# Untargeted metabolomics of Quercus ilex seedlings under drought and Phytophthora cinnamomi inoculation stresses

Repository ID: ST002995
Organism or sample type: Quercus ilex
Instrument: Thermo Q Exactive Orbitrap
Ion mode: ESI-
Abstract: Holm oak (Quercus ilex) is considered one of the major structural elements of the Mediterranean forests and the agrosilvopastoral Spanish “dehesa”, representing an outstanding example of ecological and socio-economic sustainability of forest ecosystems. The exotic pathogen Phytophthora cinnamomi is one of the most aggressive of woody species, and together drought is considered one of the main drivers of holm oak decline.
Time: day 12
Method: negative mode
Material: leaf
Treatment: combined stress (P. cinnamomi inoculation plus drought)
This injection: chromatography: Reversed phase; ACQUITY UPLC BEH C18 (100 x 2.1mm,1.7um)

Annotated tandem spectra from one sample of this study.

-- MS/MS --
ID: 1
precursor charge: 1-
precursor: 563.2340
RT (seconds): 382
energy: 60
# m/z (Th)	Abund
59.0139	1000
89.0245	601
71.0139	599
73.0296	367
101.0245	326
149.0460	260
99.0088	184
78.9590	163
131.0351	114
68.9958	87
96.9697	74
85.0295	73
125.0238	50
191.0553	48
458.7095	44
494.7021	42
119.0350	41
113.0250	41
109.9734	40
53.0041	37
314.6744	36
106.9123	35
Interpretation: Assigned ions: 149.0460 C5H9O5-, 101.0245 C4H5O3-, 89.0245 C3H5O3-, 73.0296 C3H5O2-, 71.0139 C3H3O2-, 59.0139 C2H3O2-. Ion formula C25H39O14-; adduct and structure open.

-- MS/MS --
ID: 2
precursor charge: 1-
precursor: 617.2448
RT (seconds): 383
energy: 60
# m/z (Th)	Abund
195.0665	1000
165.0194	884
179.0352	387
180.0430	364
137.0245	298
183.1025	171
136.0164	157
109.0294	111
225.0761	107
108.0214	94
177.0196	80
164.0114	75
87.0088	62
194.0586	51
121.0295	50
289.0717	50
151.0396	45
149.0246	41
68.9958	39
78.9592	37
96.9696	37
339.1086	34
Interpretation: Peaks explained: 195.0665 C10H11O4-, 165.0194 C8H5O4-. Ion formula C28H41O15-; adduct and structure open.

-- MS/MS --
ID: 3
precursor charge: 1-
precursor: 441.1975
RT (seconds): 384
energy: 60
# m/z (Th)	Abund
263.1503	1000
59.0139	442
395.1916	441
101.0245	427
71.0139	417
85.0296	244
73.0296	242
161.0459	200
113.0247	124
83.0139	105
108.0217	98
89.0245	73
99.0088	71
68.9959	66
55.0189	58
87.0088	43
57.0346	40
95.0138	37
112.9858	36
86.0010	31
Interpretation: Ion formula C18H33O12-; adduct and structure open. Class: Fatty Acyls.

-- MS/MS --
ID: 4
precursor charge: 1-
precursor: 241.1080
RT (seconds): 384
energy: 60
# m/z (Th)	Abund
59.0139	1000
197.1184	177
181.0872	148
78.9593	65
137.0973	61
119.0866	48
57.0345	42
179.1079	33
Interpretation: Ion formula C12H17O5-; adduct and structure open.

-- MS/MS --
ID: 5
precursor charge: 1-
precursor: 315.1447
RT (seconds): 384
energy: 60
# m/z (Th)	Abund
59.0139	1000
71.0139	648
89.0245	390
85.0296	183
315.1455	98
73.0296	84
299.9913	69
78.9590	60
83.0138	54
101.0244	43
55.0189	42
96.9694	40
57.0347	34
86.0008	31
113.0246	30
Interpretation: Assigned ions: 71.0139 C3H3O2-, 59.0139 C2H3O2-. Ion formula C15H23O7-; adduct and structure open.

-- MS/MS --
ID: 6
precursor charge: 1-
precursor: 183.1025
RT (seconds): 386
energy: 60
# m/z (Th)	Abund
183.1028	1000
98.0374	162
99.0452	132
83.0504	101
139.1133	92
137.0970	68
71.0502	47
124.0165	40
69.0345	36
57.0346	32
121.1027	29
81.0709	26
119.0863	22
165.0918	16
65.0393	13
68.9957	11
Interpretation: Ion formula C10H15O3-; adduct and structure open.

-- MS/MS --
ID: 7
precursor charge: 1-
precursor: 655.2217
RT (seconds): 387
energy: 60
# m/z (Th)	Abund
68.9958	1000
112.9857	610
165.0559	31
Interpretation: Ion formula C28H40NaO16-; adduct and structure open. This ion alone may not settle the call.

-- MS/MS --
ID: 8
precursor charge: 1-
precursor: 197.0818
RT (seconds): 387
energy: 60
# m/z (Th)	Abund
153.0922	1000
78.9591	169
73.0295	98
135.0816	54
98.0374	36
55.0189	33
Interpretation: Ion C10H13O4-, likely [M-H]- of C10H14O4; structure open.

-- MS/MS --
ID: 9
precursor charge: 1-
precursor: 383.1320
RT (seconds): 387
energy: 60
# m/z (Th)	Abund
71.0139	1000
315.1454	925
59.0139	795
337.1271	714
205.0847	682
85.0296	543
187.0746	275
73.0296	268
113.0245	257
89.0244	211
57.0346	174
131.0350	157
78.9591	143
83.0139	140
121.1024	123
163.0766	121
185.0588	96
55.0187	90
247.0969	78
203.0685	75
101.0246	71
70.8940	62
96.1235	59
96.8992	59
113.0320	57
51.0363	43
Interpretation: Ion formula C16H24NaO9-; adduct and structure open. This ion alone may not settle the call.

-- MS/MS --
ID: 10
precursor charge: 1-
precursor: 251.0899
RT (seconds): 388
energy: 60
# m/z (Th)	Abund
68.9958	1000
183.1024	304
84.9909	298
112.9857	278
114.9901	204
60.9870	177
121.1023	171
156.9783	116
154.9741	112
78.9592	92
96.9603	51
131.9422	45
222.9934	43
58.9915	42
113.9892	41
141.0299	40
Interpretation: Ion C11H16NaO5-, likely [M-H+HCOONa]- of C10H16O3; structure open. This ion alone may not settle the call.

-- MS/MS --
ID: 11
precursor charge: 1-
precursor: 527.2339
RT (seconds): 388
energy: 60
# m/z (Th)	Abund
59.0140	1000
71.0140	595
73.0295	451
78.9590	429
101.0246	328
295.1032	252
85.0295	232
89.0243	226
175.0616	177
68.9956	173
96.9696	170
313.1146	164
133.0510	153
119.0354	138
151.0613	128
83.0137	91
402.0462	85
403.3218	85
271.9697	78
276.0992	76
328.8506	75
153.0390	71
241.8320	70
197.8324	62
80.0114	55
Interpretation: Fragments: 73.0295 C3H5O2-, 71.0140 C3H3O2-, 59.0140 C2H3O2-. Ion formula C22H39O14-; adduct and structure open.

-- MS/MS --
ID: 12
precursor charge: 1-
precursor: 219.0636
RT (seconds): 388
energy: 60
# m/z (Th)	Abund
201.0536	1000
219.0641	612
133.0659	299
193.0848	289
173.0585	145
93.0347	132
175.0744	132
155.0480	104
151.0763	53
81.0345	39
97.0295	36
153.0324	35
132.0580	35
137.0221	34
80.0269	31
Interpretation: Ion formula C10H12NaO4-; adduct and structure open. This ion alone may not settle the call.

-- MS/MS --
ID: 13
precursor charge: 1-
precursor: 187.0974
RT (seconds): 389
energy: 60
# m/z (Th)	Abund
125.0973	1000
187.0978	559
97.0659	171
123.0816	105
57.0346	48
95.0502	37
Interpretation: Level 2: Azelaic acid | C9H16O4 | [M-H]- | O=C(O)CCCCCCCC(=O)O In shorthand, FA 9:1;O2. (Lipids and lipid-like molecules / Fatty Acyls)

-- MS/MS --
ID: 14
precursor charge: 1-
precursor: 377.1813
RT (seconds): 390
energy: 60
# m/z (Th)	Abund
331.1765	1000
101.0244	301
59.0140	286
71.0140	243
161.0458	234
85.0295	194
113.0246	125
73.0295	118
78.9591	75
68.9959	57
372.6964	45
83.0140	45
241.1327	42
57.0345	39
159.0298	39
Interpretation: Main product ions: 331.1765 C16H27O7-, 101.0244 C4H5O3-, 71.0140 C3H3O2-, 59.0140 C2H3O2-. Ion formula C17H29O9-; adduct and structure open. Class: Prenol lipids.

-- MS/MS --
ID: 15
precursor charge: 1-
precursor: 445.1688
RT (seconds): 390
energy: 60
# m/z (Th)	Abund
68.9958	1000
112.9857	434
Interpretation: Ion formula C18H30NaO11-; adduct and structure open. This ion alone may not settle the call.

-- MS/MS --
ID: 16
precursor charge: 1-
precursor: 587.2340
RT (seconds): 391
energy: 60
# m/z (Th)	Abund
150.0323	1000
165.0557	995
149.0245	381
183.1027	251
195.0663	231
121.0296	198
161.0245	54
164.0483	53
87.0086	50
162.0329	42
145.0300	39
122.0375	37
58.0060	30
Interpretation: Ion formula C27H39O14-; adduct and structure open.

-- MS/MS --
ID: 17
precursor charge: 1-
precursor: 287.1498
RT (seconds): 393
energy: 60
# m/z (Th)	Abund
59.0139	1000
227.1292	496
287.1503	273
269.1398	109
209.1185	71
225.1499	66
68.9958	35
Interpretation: Ion formula C14H23O6-; adduct and structure open.

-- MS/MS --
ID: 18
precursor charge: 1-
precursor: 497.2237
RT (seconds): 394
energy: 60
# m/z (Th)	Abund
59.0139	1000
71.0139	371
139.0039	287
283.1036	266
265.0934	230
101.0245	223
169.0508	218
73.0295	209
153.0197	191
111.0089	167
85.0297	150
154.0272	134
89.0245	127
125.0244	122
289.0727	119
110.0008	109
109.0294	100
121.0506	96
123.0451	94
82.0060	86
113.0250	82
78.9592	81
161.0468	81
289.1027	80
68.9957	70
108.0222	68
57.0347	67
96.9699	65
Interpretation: Ion formula C21H37O13-; adduct and structure open.

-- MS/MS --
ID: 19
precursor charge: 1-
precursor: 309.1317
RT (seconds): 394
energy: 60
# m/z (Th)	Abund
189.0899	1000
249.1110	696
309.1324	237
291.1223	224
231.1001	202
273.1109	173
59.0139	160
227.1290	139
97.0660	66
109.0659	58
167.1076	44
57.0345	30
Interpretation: Ion C14H22NaO6-, likely [M+Na-2H]- of C14H24O6; structure open. This ion alone may not settle the call.

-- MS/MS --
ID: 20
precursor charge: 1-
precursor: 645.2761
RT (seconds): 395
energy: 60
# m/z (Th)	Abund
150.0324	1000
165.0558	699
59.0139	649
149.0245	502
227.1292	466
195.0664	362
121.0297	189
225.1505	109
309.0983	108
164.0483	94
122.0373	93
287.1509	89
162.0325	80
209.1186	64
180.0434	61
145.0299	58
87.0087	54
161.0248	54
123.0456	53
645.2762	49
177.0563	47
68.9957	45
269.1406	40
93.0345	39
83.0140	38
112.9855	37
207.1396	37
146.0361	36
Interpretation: Ion C30H45O15-, likely [M-H]- of C30H46O15; structure open.
